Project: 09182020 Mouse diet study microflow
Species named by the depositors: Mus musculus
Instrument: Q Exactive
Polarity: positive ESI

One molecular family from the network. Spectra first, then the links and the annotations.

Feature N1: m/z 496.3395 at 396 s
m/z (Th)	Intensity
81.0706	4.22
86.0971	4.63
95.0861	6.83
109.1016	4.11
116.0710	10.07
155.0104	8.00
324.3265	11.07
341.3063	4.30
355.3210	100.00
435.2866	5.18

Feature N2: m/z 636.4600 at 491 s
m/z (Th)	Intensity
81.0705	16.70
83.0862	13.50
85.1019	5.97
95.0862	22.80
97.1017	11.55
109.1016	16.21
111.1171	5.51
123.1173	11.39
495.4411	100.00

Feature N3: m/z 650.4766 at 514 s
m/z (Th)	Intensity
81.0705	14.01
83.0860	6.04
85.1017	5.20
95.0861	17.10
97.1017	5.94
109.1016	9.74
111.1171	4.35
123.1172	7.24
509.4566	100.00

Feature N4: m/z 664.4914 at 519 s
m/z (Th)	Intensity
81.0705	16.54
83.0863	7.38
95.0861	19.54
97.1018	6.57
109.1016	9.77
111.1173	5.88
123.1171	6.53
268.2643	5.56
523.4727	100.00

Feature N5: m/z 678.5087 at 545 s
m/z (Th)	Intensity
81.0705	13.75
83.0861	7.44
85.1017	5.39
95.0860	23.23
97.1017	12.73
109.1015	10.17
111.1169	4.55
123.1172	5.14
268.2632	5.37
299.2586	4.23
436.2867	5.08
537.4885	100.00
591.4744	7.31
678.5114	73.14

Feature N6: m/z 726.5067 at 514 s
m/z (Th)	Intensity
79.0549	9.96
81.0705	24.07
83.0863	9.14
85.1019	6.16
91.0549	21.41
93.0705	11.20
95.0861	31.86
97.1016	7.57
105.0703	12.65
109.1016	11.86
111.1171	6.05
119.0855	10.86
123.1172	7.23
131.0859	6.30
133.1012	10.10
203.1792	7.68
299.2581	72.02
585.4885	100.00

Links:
N3 to N4: +14.0148, +CH2
N3 to N5: +28.0321, +C2H4
N2 to N3: +14.0165, +CH2
N1 to N3: +154.1370, +C10H18O
N4 to N6: +62.0153, +C5H2

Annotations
N3: Peaks explained: 509.4566 C32H61O4+, 95.0861 C7H11+. Fragments are those of a phosphatidylethanolamine. Mass fits PE 29:0, C34H68NO8P, as [M+H]+. Only the total of carbons and double bonds is known.
N4: PE 30:0, C35H70NO8P, [M+H]+; phosphatidylethanolamine by its class-specific fragments.
N5: Lipid: PE 31:0 (C36H72NO8P, [M+H]+). Only the total of carbons and double bonds is known.
N2: Peaks explained: 495.4411 C31H59O4+, 95.0862 C7H11+, 81.0705 C6H9+. PE 28:0, C33H66NO8P, [M+H]+; phosphatidylethanolamine by its class-specific fragments.
N1: Main product ions: 355.3210 C22H43O3+, 324.3265 C21H42NO+, 155.0104 C3H8O5P+, 116.0710 C5H10NO2+. Lipid: LPE 19:0 (C24H50NO7P, [M+H]+).
N6: [M+H]+ of PE 35:4, C40H72NO8P (rule-based lipid annotation). Sum composition; the individual chains are not resolved.
